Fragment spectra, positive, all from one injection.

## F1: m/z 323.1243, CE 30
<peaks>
130.0654 <999> [C9H8N+ (C6H11NO6 lost)]
306.0975 <66> [C15H16NO6+ (NH3 lost)]
</peaks>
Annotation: The ion is C15H19N2O6+. Retention 1.4 min.
Possible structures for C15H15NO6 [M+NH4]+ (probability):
- O=C1OC2C(O)COC2(O)C1(O)Cc1c[nH]c2ccccc12 18%
- O=C1OC2C(O)COC2(OCc2c[nH]c3ccccc23)C1O 6%
- other 76%

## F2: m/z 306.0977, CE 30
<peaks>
130.0653 <999> [C9H8N+ (C6H8O6 lost)]
</peaks>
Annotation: The ion is C15H16NO6+. This ion alone may not settle the call. Retention 1.4 min.

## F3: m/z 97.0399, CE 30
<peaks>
69.0449 <394> [C3H5N2+ (CO lost)]
95.0242 <16>
97.0398 <999> [C4H5N2O+ precursor]
</peaks>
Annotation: C4H5N2O+; most likely C4H4N2O as [M+H]+. No structure assigned. Retention 1.4 min.
Possible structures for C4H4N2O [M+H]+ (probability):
- 1H-imidazole-5-carbaldehyde, O=Cc1cnc[nH]1 49%
- other 51%

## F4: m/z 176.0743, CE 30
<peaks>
54.0343 <52> [C3H4N+ (C4H10O2S lost)]
55.0546 <225> [C4H7+ (C3H7NO2S lost)]
61.0110 <134> [C2H5S+ (C5H9NO2 lost)]
70.0654 <64> [C4H8N+ (C3H6O2S lost)]
71.0493 <172> [C4H7O+ (C3H7NOS lost)]
73.0108 <81> [C3H5S+ (C4H9NO2 lost)]
77.0057 <344> [C2H5OS+ (C5H9NO lost)]
81.0337 <124> [C5H5O+ (C2H9NOS lost)]
82.0652 <212> [C5H8N+ (C2H6O2S lost)]
85.0108 <320> [C4H5S+ (C3H9NO2 lost)]
87.0265 <999> [C4H7S+ (C3H7NO2 lost)]
91.0213 <57> [C3H7OS+ (C4H7NO lost)]
95.0494 <57> [C6H7O+ (CH7NOS lost)]
98.0603 <259> [C5H8NO+ (C2H6OS lost)]
99.0442 <116> [C5H7O2+ (C2H7NS lost)]
105.0370 <49> [C4H9OS+ (C3H5NO lost)]
112.0760 <54> [C6H10NO+ (CH4OS lost)]
115.0218 <52> [C5H7OS+ (C2H7NO lost)]
117.0370 <96> [C5H9OS+ (C2H5NO lost)]
130.0323 <89> [C5H8NOS+ (C2H6O lost)]
158.0637 <79> [C7H12NOS+ (H2O lost)]
176.0739 <672> [C7H14NO2S+ precursor]
</peaks>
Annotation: The ion is C7H14NO2S+. Retention 1.4 min.

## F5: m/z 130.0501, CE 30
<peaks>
56.0498 <111> [C3H6N+ (C2H2O3 lost)]
57.0703 <230>
60.0447 <37>
74.0964 <235>
84.0446 <999> [C4H6NO+ (CH2O2 lost)]
96.0808 <26>
97.8541 <27>
103.0541 <56>
112.0395 <944> [C5H6NO2+ (H2O lost)]
</peaks>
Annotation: The ion is C5H8NO3+. Retention 1.4 min.

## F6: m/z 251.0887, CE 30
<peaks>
88.0758 <362> [C4H10NO+ (C5H9NOS2 lost)]
89.0421 <26>
105.0371 <53> [C4H9OS+ (C5H10N2OS lost)]
130.0326 <28>
164.0202 <115> [C5H10NOS2+ (C4H9NO lost)]
187.0632 <55>
187.0902 <999> [C8H15N2OS+ (CH4OS lost)]
251.0886 <84> [C9H19N2O2S2+ precursor]
</peaks>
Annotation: The ion is C9H19N2O2S2+. This ion alone may not settle the call. Retention 1.4 min.

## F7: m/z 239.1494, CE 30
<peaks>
89.0599 <999> [C4H9O2+ (C6H14O4 lost)]
107.0704 <27>
133.0861 <414> [C6H13O3+ (C4H10O3 lost)]
151.0968 <35>
177.1125 <47> [C8H17O4+ (C2H6O2 lost)]
195.1230 <26>
239.1493 <113> [C10H23O6+ precursor]
</peaks>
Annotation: The ion is C10H23O6+. Class: Organooxygen compounds. Retention 1.4 min.

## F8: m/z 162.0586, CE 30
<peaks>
53.0390 <28>
55.0547 <339> [C4H7+ (C2H5NO2S lost)]
56.0499 <48> [C3H6N+ (C3H6O2S lost)]
61.0110 <999> [C2H5S+ (C4H7NO2 lost)]
65.0057 <96> [CH5OS+ (C5H7NO lost)]
68.0497 <25>
72.0447 <168> [C3H6NO+ (C3H6OS lost)]
80.0496 <939> [C5H6N+ (CH6O2S lost)]
80.9829 <22>
81.0337 <122> [C5H5O+ (CH7NOS lost)]
82.0653 <168> [C5H8N+ (CH4O2S lost)]
91.0214 <348> [C3H7OS+ (C3H5NO lost)]
96.0811 <20>
98.0603 <485> [C5H8NO+ (CH4OS lost)]
98.0966 <288> [C6H12N+ (O2S lost)]
116.1073 <167>
118.0653 <176>
121.0322 <21>
134.1177 <44>
144.0478 <73> [C6H10NOS+ (H2O lost)]
144.1022 <233>
162.0579 <157> [C6H12NO2S+ precursor]
</peaks>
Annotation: The ion is C6H12NO2S+. Retention 1.4 min.

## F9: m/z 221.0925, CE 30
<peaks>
162.0552 <71> [C9H8NO2+ (C2H5NO lost)]
176.0709 <999> [C10H10NO2+ (CH3NO lost)]
204.0659 <190> [C11H10NO3+ (NH3 lost)]
221.0928 <40> [C11H13N2O3+ precursor]
</peaks>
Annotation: C11H13N2O3+; most likely C11H12N2O3 as [M+H]+. No structure assigned. Retention 1.4 min.
Possible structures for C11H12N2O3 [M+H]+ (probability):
- 5-hydroxy-l-tryptophan, NC(Cc1c[nH]c2ccc(O)cc12)C(=O)O 24%
- 2-(5-methoxy-2-oxo-1,3-dihydroindol-3-yl)acetamide, COc1ccc2c(c1)C(CC(N)=O)C(=O)N2 5%
- 2-(6-hydroxy-5-methoxy-1H-indol-3-yl)acetamide, COc1cc2c(CC(N)=O)c[nH]c2cc1O 5%
- other 66%

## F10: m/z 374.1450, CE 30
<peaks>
145.0656 <22>
173.0602 <57> [C11H9O2+]
191.0708 <127> [C11H11O3+ (C5H13NO6 lost)]
201.0545 <59> [C12H9O3+ (C4H15NO6 lost)]
205.0515 <22>
205.0867 <142> [C12H13O3+ (C4H11NO6 lost)]
207.0655 <79> [C11H11O4+ (C5H13NO5 lost)]
219.0657 <132>
221.0808 <27>
229.0496 <23>
233.0813 <551> [C13H13O4+ (C3H11NO5 lost)]
247.0604 <116> [C13H11O5+ (C3H13NO4 lost)]
249.0756 <78> [C13H13O5+ (C3H11NO4 lost)]
251.0913 <269> [C13H15O5+ (C3H9NO4 lost)]
261.0760 <69> [C14H13O5+ (C2H11NO4 lost)]
279.0866 <999> [C14H15O6+ (C2H9NO3 lost)]
279.1216 <24>
303.0851 <32>
321.0976 <61> [C16H17O7+ (2 H2O + NH3 lost)]
</peaks>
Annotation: C16H24NO9+; most likely C16H20O9 as [M+NH4]+. No structure assigned. Retention 1.4 min.

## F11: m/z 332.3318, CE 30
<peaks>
58.0655 <109> [C3H8N+]
83.0789 <8>
83.0852 <6>
91.0544 <302> [C7H7+]
119.0857 <19> [C9H11+]
216.0107 <7>
240.2690 <195> [C16H34N+ (C7H8 lost)]
332.3316 <999> [C23H42N+ precursor]
</peaks>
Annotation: The ion is C23H42N+. Class: Benzene and substituted derivatives. Retention 1.5 min.

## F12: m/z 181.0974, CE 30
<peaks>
116.0531 <356>
117.0567 <999> [C8H7N+•]
122.0602 <353> [C7H8NO+ (C2H5NO lost)]
136.0759 <295> [C8H10NO+ (CH3NO lost)]
153.1025 <67> [C8H13N2O+ (CO lost)]
164.0707 <206> [C9H10NO2+ (NH3 lost)]
181.0980 <189> [C9H13N2O2+ precursor]
</peaks>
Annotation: The ion is C9H13N2O2+. Retention 1.5 min.

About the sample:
Source: Arabidopsis thaliana
Acquired on: Thermo Q Exactive HF hybrid Orbitrap
Method: HILIC amide, positive mode
Material: plant tissue
Title: Arabidopsis Nit1 knockout metabolomics
